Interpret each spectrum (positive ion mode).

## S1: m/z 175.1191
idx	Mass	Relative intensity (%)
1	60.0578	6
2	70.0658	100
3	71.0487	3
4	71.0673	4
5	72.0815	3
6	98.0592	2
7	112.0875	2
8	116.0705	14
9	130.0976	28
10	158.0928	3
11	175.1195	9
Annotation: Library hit: Arginine; C6H14N4O2; [M+H]+; C(CCC(N)C(=O)O)NC(=N)N. (Organic acids and derivatives / Carboxylic acids and derivatives). Eluted at 14 s.
Peaks: 175.1195 C6H15N4O2+ precursor; 158.0928 C6H12N3O2+; 130.0976 C5H12N3O+; 116.0705 C5H10NO2+ from *CCCC(N)C(=O)O; 112.0875 C5H10N3+; 72.0815 C4H10N+; 71.0487 C4H7O+; 70.0658 C4H8N+

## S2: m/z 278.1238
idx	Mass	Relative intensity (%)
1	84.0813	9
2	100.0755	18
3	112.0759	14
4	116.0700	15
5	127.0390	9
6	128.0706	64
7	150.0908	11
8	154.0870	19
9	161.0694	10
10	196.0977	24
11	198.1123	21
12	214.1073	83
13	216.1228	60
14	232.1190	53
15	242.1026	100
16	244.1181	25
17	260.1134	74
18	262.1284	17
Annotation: C11H20NO7+; most likely C11H19NO7 as [M+H]+. No structure assigned. (p = 0.98). Eluted at 19 s.
Peaks: 260.1134 C11H18NO6+; 242.1026 C11H16NO5+; 216.1228 C10H18NO4+; 214.1073 C10H16NO4+; 198.1123 C10H16NO3+; 196.0977 C10H14NO3+; 154.0870 C8H12NO2+; 150.0908 C9H12NO+; 128.0706 C6H10NO2+; 127.0390 C6H7O3+; 116.0700 C5H10NO2+; 112.0759 C6H10NO+; 100.0755 C5H10NO+; 84.0813 C5H10N+
Candidates for C11H19NO7 [M+H]+, with the chance of each: O=C(CN1CCCC1C(=O)O)C(O)C(O)C(O)CO 0.25; O=C(O)C1CCCN1CC1(O)OCC(O)C(O)C1O 0.12; N-(1-Deoxy-1-fructosyl)proline, O=C(O)C1CCCN1CC1(O)OC(CO)C(O)C1O 0.07; O=C(O)C1CCCN1C1C(O)OC(CO)C(O)C1O 0.05; something else 0.51

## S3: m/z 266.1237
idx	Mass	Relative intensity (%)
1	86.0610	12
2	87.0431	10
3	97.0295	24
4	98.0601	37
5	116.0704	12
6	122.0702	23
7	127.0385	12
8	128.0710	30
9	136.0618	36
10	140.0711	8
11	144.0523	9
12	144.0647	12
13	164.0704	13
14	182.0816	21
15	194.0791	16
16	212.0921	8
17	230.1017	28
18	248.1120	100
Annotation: C10H20NO7+; most likely C10H19NO7 as [M+H]+. No structure assigned. Class: Carboxylic acids and derivatives. (p = 0.94). Eluted at 19 s.
Peaks: 248.1120 C10H18NO6+; 230.1017 C10H16NO5+; 212.0921 C10H14NO4+; 182.0816 C9H12NO3+; 164.0704 C9H10NO2+; 144.0647 C6H10NO3+; 140.0711 C7H10NO2+; 128.0710 C6H10NO2+; 127.0385 C6H7O3+; 116.0704 C5H10NO2+; 98.0601 C5H8NO+; 87.0431 C4H7O2+
Candidates for C10H19NO7 [M+H]+, with the chance of each: 1-[(3-carboxypropyl)amino]-1-deoxy-fructofuranose, O=C(O)CCCNCC1(O)OC(CO)C(O)C1O 0.30; O=C(O)CCCNCC1(O)OCC(O)C(O)C1O 0.09; O=C(O)CCCNC1C(O)OC(CO)C(O)C1O 0.06; O=C(O)CCCNCC(=O)C(O)C(O)C(O)CO 0.04; O=C(O)CCCNCC1OC(O)(CO)C(O)C1O 0.03; something else 0.48

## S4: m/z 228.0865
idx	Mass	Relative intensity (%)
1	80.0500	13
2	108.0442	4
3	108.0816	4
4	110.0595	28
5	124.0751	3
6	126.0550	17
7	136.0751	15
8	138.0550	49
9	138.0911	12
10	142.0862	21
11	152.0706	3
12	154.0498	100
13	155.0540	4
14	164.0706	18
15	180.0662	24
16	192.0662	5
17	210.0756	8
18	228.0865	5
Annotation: The ion is C10H14NO5+. (p = 0.99). Eluted at 21 s.
Peaks: 228.0865 C10H14NO5+ precursor; 210.0756 C10H12NO4+; 192.0662 C10H10NO3+; 180.0662 C9H10NO3+; 164.0706 C9H10NO2+; 154.0498 C7H8NO3+; 142.0862 C7H12NO2+; 138.0911 C8H12NO+; 138.0550 C7H8NO2+; 136.0751 C8H10NO+; 126.0550 C6H8NO2+; 110.0595 C6H8NO+; 108.0442 C6H6NO+; 80.0500 C5H6N+

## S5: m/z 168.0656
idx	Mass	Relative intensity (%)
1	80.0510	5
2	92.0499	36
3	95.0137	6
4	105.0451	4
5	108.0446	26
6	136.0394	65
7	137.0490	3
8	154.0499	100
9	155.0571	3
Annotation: C8H10NO3+; most likely C8H9NO3 as [M+H]+. No structure assigned. Class: Pyridines and derivatives. (p = 0.99). Eluted at 27 s.
Peaks: 154.0499 C7H8NO3+; 136.0394 C7H6NO2+; 108.0446 C6H6NO+; 92.0499 C6H6N+

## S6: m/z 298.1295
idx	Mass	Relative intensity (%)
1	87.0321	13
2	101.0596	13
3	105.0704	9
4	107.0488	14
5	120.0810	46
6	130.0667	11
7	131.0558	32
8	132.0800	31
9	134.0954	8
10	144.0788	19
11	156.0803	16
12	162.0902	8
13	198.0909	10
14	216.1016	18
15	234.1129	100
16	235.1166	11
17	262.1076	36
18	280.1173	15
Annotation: C14H20NO6+; most likely C14H19NO6 as [M+H]+. No structure assigned. Class: Carboxylic acids and derivatives. (p = 0.97). Eluted at 38 s.
Peaks: 280.1173 C14H18NO5+; 262.1076 C14H16NO4+; 234.1129 C13H16NO3+; 216.1016 C13H14NO2+; 198.0909 C13H12NO+; 156.0803 C11H10N+; 134.0954 C9H12N+; 132.0800 C9H10N+; 120.0810 C8H10N+; 107.0488 C7H7O+; 105.0704 C8H9+; 101.0596 C5H9O2+
Candidates for C14H19NO6 [M+H]+, with the chance of each: O=C(O)C(Cc1ccccc1)NCC1(O)OCC(O)C1O 0.28; O=CC(NC(Cc1ccccc1)C(=O)O)C(O)C(O)CO (in silico) 0.05; O=C(O)C(Cc1ccccc1)N=CC(O)C(O)C(O)CO (in silico) 0.03; something else 0.64

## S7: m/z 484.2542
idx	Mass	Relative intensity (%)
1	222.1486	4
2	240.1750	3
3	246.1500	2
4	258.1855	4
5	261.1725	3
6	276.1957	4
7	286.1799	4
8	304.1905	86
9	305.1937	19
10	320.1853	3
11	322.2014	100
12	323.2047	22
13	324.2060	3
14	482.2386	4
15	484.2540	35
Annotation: C24H38NO9+; most likely C24H37NO9 as [M+H]+. No structure assigned. (p = 0.90). Eluted at 46 s.
Peaks: 484.2540 C24H38NO9+ precursor; 322.2014 C18H28NO4+; 304.1905 C18H26NO3+; 286.1799 C18H24NO2+; 276.1957 C17H26NO2+

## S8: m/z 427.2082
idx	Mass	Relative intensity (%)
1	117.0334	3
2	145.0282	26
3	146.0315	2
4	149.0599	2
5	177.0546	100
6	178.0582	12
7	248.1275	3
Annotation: C20H31N2O8+; most likely C20H30N2O8 as [M+H]+. No structure assigned. Class: Cinnamic acids and derivatives. (p = 0.94). Eluted at 47 s.
Peaks: 177.0546 C10H9O3+; 145.0282 C9H5O2+
Candidates for C20H30N2O8 [M+H]+, with the chance of each: COc1cc(C=CC(=O)NCCCCNCC(=O)C(O)C(O)C(O)CO)ccc1O (in silico) 0.21; something else 0.79

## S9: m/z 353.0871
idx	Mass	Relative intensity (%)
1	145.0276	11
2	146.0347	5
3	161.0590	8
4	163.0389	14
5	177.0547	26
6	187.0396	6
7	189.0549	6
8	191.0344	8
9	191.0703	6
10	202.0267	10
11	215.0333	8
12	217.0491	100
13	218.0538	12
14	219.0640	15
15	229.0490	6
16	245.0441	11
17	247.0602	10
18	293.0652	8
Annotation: C16H17O9+; most likely C16H16O9 as [M+H]+. No structure assigned. (p = 0.94). Eluted at 51 s.
Peaks: 293.0652 C14H13O7+; 247.0602 C13H11O5+; 245.0441 C13H9O5+; 229.0490 C13H9O4+; 217.0491 C12H9O4+; 215.0333 C12H7O4+; 202.0267 C11H6O4+•; 191.0703 C11H11O3+; 191.0344 C10H7O4+; 189.0549 C11H9O3+; 187.0396 C11H7O3+; 177.0547 C10H9O3+; 163.0389 C9H7O3+; 161.0590 C10H9O2+; 145.0276 C9H5O2+

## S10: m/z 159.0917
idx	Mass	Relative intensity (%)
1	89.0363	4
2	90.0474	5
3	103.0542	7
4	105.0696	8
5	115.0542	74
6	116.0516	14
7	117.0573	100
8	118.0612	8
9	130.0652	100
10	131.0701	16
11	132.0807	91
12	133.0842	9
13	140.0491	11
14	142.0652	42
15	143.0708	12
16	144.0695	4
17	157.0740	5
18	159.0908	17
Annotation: The ion is C10H11N2+. Class: Indoles and derivatives. (p = 1.00). Eluted at 55 s.
Peaks: 159.0908 C10H11N2+ precursor; 142.0652 C10H8N+; 132.0807 C9H10N+; 130.0652 C9H8N+; 117.0573 C8H7N+•; 115.0542 C9H7+; 105.0696 C8H9+; 103.0542 C8H7+

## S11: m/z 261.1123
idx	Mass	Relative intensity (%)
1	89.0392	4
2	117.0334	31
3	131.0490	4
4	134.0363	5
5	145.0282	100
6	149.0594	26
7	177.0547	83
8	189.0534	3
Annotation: The ion is C15H17O4+. Class: Cinnamic acids and derivatives. (p = 1.00). Eluted at 64 s.
Peaks: 177.0547 C10H9O3+; 149.0594 C9H9O2+; 145.0282 C9H5O2+; 117.0334 C8H5O+; 89.0392 C7H5+

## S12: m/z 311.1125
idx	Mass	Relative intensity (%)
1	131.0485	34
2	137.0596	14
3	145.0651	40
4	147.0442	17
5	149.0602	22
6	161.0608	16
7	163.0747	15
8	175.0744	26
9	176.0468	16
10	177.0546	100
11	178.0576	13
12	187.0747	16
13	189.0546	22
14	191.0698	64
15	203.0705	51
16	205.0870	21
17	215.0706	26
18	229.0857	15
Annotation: C15H19O7+; most likely C15H18O7 as [M+H]+. No structure assigned. (p = 0.92). Eluted at 67 s.
Peaks: 229.0857 C14H13O3+; 215.0706 C13H11O3+; 203.0705 C12H11O3+; 191.0698 C11H11O3+; 189.0546 C11H9O3+; 187.0747 C12H11O2+; 177.0546 C10H9O3+; 176.0468 C10H8O3+•; 175.0744 C11H11O2+; 163.0747 C10H11O2+; 149.0602 C9H9O2+; 147.0442 C9H7O2+; 145.0651 C10H9O+; 137.0596 C8H9O2+; 131.0485 C9H7O+

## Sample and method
Source given for the study: food metagenome
Instrument: maXis
Method: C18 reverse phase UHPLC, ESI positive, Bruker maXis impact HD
Extract: ethanol-water (19:1)
Material: Orange_peel
Food category: food_source_plant
Setting: solid material, frozen
Title: GFOP - Food - Beverage - Data set 1
